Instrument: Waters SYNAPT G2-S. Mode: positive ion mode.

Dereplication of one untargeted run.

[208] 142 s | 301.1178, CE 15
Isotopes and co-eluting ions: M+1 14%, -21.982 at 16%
{"mz": [269.092,195.092,159.092,301.117,223.086,270.094,283.106,132.082,182.060,168.081,196.096,130.065,251.082,170.060,142.066,225.104,284.109,181.075,178.067,210.053,131.070,196.102], "i": [100,26,26,22,20,18,17,16,14,12,11,10,9,7,7,6,5,5,5,5,5,4], "ion": ["C15H13N2O3+ (CH4O lost)","C13H11N2+","C10H11N2+","C16H17N2O4+ precursor","C14H11N2O+ (C2H6O3 lost)","","C16H15N2O3+ (H2O lost)","C9H10N+","C12H8NO+","C12H10N+","","C9H8N+","C15H11N2O2+ (CH6O2 lost)","C11H8NO+","C10H8N+","C14H13N2O+ (C2H4O3 lost)","","C12H9N2+","C13H8N+","C13H8NO2+ (C3H9NO2 lost)","",""]}
Best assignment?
C16H17N2O4+; most likely C16H16N2O4 as [M+H]+. No structure assigned.

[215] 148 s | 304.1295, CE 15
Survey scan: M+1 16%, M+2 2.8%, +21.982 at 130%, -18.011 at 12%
{"mz": [130.066,131.069,103.054,122.099,163.112,160.096], "i": [100,11,9,5,4,4], "ion": ["C9H8N+","","C8H7+","","C11H15O+","C7H14NO3+"]}
What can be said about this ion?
C15H18N3O4+; most likely C15H17N3O4 as [M+H]+. No structure assigned. Class: Carboxylic acids and derivatives.
Possible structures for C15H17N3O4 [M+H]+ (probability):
  indol-3-ylacetylglutamine, NC(=O)CCC(NC(=O)Cc1c[nH]c2ccccc12)C(=O)O: 19%
  NC(=O)C(CCC(=O)O)NC(=O)Cc1c[nH]c2ccccc12 (in silico): 3%
  none of these: 78%

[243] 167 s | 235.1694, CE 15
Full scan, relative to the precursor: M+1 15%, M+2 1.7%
{"mz": [177.129,107.049,235.169,178.132,119.086,117.071,189.128,133.102,159.117,107.052,107.085,171.118,131.085,111.080,135.081,105.072,130.067,108.055,143.082,109.068,144.095,142.074], "i": [100,35,23,21,20,19,17,16,16,16,12,12,12,11,11,10,8,8,7,7,7,7], "ion": ["C12H17O+ (C3H6O lost)","C7H7O+","C15H23O2+ precursor","","C9H11+","C9H9+","C13H17O+ (C2H6O lost)","C10H13+","C12H15+ (C3H8O2 lost)","","C8H11+","C13H15+ (C2H8O2 lost)","C10H11+","C7H11O+","C9H11O+","","","","","","",""]}
Which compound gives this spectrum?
Ion formula C15H23O2+; adduct and structure open.

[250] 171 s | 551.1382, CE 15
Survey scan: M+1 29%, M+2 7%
{"mz": [375.107,345.059,376.109,327.050,314.080,346.062,360.084,317.066], "i": [100,44,16,9,8,7,6,6], "ion": ["C19H19O8+","C17H13O8+","","C17H11O7+","","","","C16H13O7+"]}
Identity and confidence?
C25H27O14+; most likely C25H26O14 as [M+H]+. No structure assigned. Class: Flavonoids.

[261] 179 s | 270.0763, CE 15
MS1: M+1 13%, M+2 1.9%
{"mz": [270.076,226.086,198.092,252.066,224.072,128.062,168.081,227.090,196.076,127.054,167.072,154.066,152.062,180.083,197.083,225.077,153.070,141.070,238.049,155.050,183.069,115.055], "i": [100,31,11,10,8,7,6,6,6,5,5,5,4,3,3,3,3,3,3,2,2,2], "ion": ["C15H12NO4+ precursor","C14H12NO2+ (CO2 lost)","C13H12NO+ (C2O3 lost)","C15H10NO3+ (H2O lost)","C14H10NO2+ (CH2O2 lost)","","C12H10N+","","C13H10NO+ (C2H2O3 lost)","C10H7+","","C11H8N+","","","","","C12H9+","C11H9+","C14H8NO3+ (CH4O lost)","C11H7O+","","C9H7+"]}
What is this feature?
Ion formula C15H12NO4+; adduct and structure open.

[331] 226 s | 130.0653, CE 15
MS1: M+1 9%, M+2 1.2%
{"mz": [103.055,104.056,130.067,127.052], "i": [100,42,29,14], "ion": ["C8H7+ (HCN lost)","","C9H8N+ precursor",""]}
What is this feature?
Ion formula C9H8N+; adduct and structure open.

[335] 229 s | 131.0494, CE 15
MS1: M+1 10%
{"mz": [103.055,102.046,104.058,131.051], "i": [100,12,11,5], "ion": ["C8H7+ (CO lost)","","",""]}
What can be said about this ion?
Ion formula C9H7O+; adduct and structure open.
Possible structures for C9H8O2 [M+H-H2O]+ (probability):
  Cinnamic acid, O=C(O)C=Cc1ccccc1: 20%
  none of these: 80%

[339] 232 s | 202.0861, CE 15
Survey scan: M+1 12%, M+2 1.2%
{"mz": [142.065,115.055,170.060,202.086,143.072,116.059,116.051,171.061,141.059], "i": [100,94,50,48,22,11,8,7,4], "ion": ["C10H8N+ (C2H4O2 lost)","C9H7+ (C3H5NO2 lost)","C11H8NO+ (CH4O lost)","C12H12NO2+ precursor","","","C8H6N+ (C4H6O2 lost)","",""]}
Which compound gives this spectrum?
Ion formula C12H12NO2+; adduct and structure open.

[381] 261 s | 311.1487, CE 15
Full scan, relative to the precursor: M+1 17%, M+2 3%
{"mz": [107.086,105.071,145.100,131.086,247.132,159.118,119.086,236.140,147.117,135.117,121.102,293.138,163.112,145.065,128.062,108.091,117.069,115.056,143.086,177.127,129.071,229.121], "i": [100,84,48,31,30,30,27,27,27,27,26,26,25,24,21,21,20,18,16,15,15,15], "ion": ["C8H11+","C8H9+","C11H13+","C10H11+","C15H19O3+ (CH2O2 + H2O lost)","C12H15+","C9H11+","","C11H15+","C10H15+","C9H13+","C16H21O5+ (H2O lost)","C11H15O+","C10H9O+","","","C9H9+","C9H7+","C11H11+","C12H17O+","C10H9+","C15H17O2+ (CH6O4 lost)"]}
Which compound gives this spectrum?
C16H23O6+; most likely C16H22O6 as [M+H]+. No structure assigned.

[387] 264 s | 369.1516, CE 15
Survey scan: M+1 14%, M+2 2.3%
{"mz": [369.152,193.120,199.021,194.125,149.133,217.032], "i": [100,68,12,7,6,4], "ion": ["C16H26NaO8+ precursor","C10H18NaO2+","C6H8NaO6+","","C11H17+","C6H10NaO7+"]}
Best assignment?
C16H26NaO8+; most likely C16H26O8 as [M+Na]+. No structure assigned.

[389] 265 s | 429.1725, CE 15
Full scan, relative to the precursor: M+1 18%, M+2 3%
{"mz": [253.141,254.144,429.173], "i": [100,15,13], "ion": ["C12H22NaO4+","","C18H30NaO10+ precursor"]}
What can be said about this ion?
Ion formula C18H30NaO10+; adduct and structure open.

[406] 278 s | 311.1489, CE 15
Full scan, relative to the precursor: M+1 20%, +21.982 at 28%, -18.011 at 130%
{"mz": [107.087,105.070,119.086,135.117,145.102,159.118,131.087,128.062,163.111,247.133,141.070,143.087,117.070,133.102,129.070,229.123,187.112,175.111,147.116,155.084,121.065,205.122], "i": [100,56,45,43,40,35,35,30,30,28,23,22,20,20,20,18,17,17,16,16,16,16], "ion": ["C8H11+","C8H9+","C9H11+","C10H15+","C11H13+","C12H15+","C10H11+","","C11H15O+","C15H19O3+ (CH2O2 + H2O lost)","C11H9+","","C9H9+","C10H13+","C10H9+","C15H17O2+ (CH6O4 lost)","C13H15O+","C12H15O+","C11H15+","C12H11+","C8H9O+","C13H17O2+"]}
What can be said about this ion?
C16H23O6+; most likely C16H22O6 as [M+H]+. No structure assigned.

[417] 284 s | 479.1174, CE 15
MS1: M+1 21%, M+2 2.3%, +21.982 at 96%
{"mz": [303.087,153.018,177.055,304.089,117.033,145.029,178.060,149.061,179.033,154.022,179.039,315.085,155.025], "i": [100,83,67,26,12,12,12,9,9,8,5,5,4], "ion": ["C16H15O6+","C7H5O4+","C10H9O3+","","C8H5O+","C9H5O2+","","C9H9O2+","C9H7O4+","","","C17H15O6+",""]}
Which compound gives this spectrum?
Ion formula C22H23O12+; adduct and structure open. Class: Flavonoids.

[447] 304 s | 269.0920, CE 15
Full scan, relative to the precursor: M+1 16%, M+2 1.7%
{"mz": [269.092,237.065,191.060,209.072,154.066,208.064,164.050,219.056,181.076,209.068,192.064,166.066,167.069,127.056,238.066,139.055,165.052,210.073,167.075,182.081,155.071,128.061], "i": [100,55,41,25,24,18,16,16,14,13,8,7,6,5,5,4,4,4,4,3,3,3], "ion": ["C15H13N2O3+ precursor","C14H9N2O2+ (CH4O lost)","C13H7N2+ (C2H6O3 lost)","C13H9N2O+ (C2H4O2 lost)","C11H8N+","","","","C12H9N2+ (C3H4O3 lost)","","","C12H8N+","","C10H7+","","C11H7+","","","","","",""]}
Identity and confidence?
C15H13N2O3+; most likely C15H12N2O3 as [M+H]+. No structure assigned.

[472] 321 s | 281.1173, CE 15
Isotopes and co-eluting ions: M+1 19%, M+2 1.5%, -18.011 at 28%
{"mz": [133.065,105.071,195.070,263.105,245.094,169.063,115.991,226.075,255.079,176.911,144.090,248.079,151.060,155.081,129.070,136.048,268.279,105.034,156.994,232.079,242.918,144.974], "i": [100,36,19,17,12,12,10,10,10,10,9,9,9,8,8,8,8,8,8,8,7,7], "ion": ["C9H9O+","C8H9+","","C18H15O2+ (H2O lost)","","","","","","","","","","","C10H9+","","","C7H5O+","","","",""]}
Which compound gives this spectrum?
Ion formula C18H17O3+; adduct and structure open.

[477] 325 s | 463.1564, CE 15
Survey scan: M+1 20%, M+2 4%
{"mz": [463.156,287.125,288.128], "i": [100,99,12], "ion": ["C21H28NaO10+ precursor","C15H20NaO4+",""]}
Which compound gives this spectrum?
C21H28NaO10+; most likely C21H28O10 as [M+Na]+. No structure assigned.
Possible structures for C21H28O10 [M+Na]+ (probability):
  gamma-CEHC glucuronide, Cc1c(OC2OC(C(=O)O)C(O)C(O)C2O)cc2c(c1C)OC(C)(CCC(=O)O)CC2: 44%
  none of these: 56%

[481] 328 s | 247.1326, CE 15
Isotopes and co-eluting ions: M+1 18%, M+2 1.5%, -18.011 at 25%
{"mz": [203.106,151.075,188.085,171.063,135.082,205.122,115.055,191.103,152.079,229.122,129.070,116.060,128.062,123.078,131.084,185.096,143.065,161.057,176.082,157.066,189.092,177.094], "i": [100,83,49,44,39,38,36,35,34,24,24,22,22,21,21,19,19,19,18,18,17,16], "ion": ["C13H15O2+ (C2H4O lost)","C9H11O2+ (C6H8O lost)","","","","C13H17O2+ (C2H2O lost)","C9H7+","","","C15H17O2+ (H2O lost)","C10H9+","","","","","C13H13O+ (C2H6O2 lost)","","","","C11H9O+ (C4H10O2 lost)","C12H13O2+ (C3H6O lost)",""]}
Best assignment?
Ion formula C15H19O3+; adduct and structure open.

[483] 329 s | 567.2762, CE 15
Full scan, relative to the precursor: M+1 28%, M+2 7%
{"mz": [391.245,567.277,392.247], "i": [100,28,24], "ion": ["C21H36NaO5+","C27H44NaO11+ precursor",""]}
What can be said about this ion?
C27H44NaO11+; most likely C27H44O11 as [M+Na]+. No structure assigned.

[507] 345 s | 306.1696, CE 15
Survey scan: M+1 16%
{"mz": [145.065,115.054,163.075,119.086,117.071,146.068,247.098,306.169,133.031,144.101], "i": [100,41,23,10,9,8,7,6,6,5], "ion": ["C10H9O+","C9H7+","C10H11O2+","C9H11+","C9H9+","","C14H15O4+ (C3H9N lost)","C17H24NO4+ precursor","","C7H14NO2+"]}
Identity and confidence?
Ion formula C17H24NO4+; adduct and structure open.

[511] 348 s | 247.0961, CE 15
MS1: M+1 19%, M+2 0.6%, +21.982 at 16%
{"mz": [165.055,153.054,135.045,105.071,143.090,147.044,189.091,157.101,132.903,132.907,119.051,207.100,121.064,161.060,192.098,175.112,145.097,157.096,161.979,132.058,104.063,149.908], "i": [100,97,92,41,38,31,26,26,25,24,24,24,22,22,22,21,20,20,19,19,17,17], "ion": ["C9H9O3+ (C5H6O lost)","C8H9O3+ (C6H6O lost)","C8H7O2+","C8H9+","","C9H7O2+","C12H13O2+ (C2H2O2 lost)","C12H13+ (C2H2O4 lost)","","","","","C8H9O+","C10H9O2+ (C4H6O2 lost)","","C12H15O+ (C2O3 lost)","","","","","",""]}
What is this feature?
Best ion formula, uncertain: C14H15O4+.

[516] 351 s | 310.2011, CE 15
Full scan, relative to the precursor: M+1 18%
{"mz": [310.201,121.101,144.104,107.087,251.127,105.071,151.075,167.106,169.086,149.096,131.085,128.063,141.073,134.094,111.043,105.001,109.028,106.076,119.088], "i": [100,78,26,24,23,18,9,9,9,8,7,5,4,4,4,4,3,3,3], "ion": ["C17H28NO4+ precursor","C9H13+","","C8H11+","C14H19O4+ (C3H9N lost)","C8H9+","C9H11O2+","C10H15O2+","C9H13O3+","C10H13O+","C10H11+","","","","C6H7O2+","","C6H5O2+","",""]}
Best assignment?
Ion formula C17H28NO4+; adduct and structure open.

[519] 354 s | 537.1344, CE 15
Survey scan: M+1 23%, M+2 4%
{"mz": [343.092,361.103,251.058,344.096,267.089,222.055,282.076,362.106], "i": [100,47,17,16,15,12,10,8], "ion": ["C17H15N2O6+","C17H17N2O7+","","","","C14H8NO2+","C16H12NO4+",""]}
Best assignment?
C23H25N2O13+; most likely C23H24N2O13 as [M+H]+. No structure assigned. Class: Organooxygen compounds.
Possible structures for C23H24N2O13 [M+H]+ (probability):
  COC(=O)c1c(C)nc(COC2OC(C(=O)O)C(O)C(O)C2O)c(C(=O)OC)c1-c1ccccc1[N+](=O)[O-] (in silico): 11%
  none of these: 89%

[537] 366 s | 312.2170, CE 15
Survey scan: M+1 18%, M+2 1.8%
{"mz": [312.217,123.117,253.144,144.102,151.112,124.120], "i": [100,93,21,20,12,9], "ion": ["C17H30NO4+ precursor","C9H15+","C14H21O4+ (C3H9N lost)","C7H14NO2+","C10H15O+",""]}
Identity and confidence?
Ion formula C17H30NO4+; adduct and structure open.
Possible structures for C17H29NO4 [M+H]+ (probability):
  CC(C)=CCCC(C)=CC(=O)OC(CC(=O)[O-])C[N+](C)(C)C: 23%
  none of these: 77%

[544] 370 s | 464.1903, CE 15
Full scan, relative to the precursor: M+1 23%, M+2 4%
{"mz": [203.071,288.159,289.163,137.060,204.074,175.076,160.053,115.054,143.050,188.047,171.044], "i": [100,76,17,16,12,9,9,8,6,5,5], "ion": ["C12H11O3+","C17H22NO3+","","C8H9O2+","","C11H11O2+","","C9H7+","C10H7O+","","C11H7O2+"]}
Which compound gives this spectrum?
C23H30NO9+; most likely C23H29NO9 as [M+H]+. No structure assigned. Class: Organooxygen compounds.
Possible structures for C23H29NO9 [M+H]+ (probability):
  COc1cc(C=CC=CC(=O)N2CCCCC2)ccc1OC1OC(C(=O)O)C(O)C(O)C1O (in silico): 21%
  COc1ccc(C=CC=CC(=O)N2CCCCC2)cc1OC1OC(C(=O)O)C(O)C(O)C1O (in silico): 3%
  none of these: 76%

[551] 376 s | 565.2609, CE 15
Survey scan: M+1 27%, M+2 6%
{"mz": [565.261,389.230,390.233,256.222,385.070,391.207], "i": [100,76,23,12,5,3], "ion": ["C27H42NaO11+ precursor","C21H34NaO5+","","","","C20H32NaO6+"]}
Best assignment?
C27H42NaO11+; most likely C27H42O11 as [M+Na]+. No structure assigned. Class: Steroids and steroid derivatives.
Possible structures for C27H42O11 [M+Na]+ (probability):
  Cortolone-3-glucuronide, CC12CC(OC3OC(C(=O)O)C(O)C(O)C3O)CCC1CCC1C2C(=O)CC2(C)C1CCC2(O)C(O)CO: 21%
  CC12CCC(O)CC1CCC1C2C(O)CC2(C)C1CCC2(O)C(=O)COC1OC(C(=O)O)C(O)C(O)C1O: 11%
  CC12CCC(OC3OC(C(=O)O)C(O)C(O)C3O)CC1CCC1C2C(O)CC2(C)C1CCC2(O)C(=O)CO: 8%
  CC12CC(=O)C(OC3OC(C(=O)O)C(O)C(O)C3O)CC1CCC1C2C(O)CC2(C)C1CCC2(O)CCO: 5%
  none of these: 55%
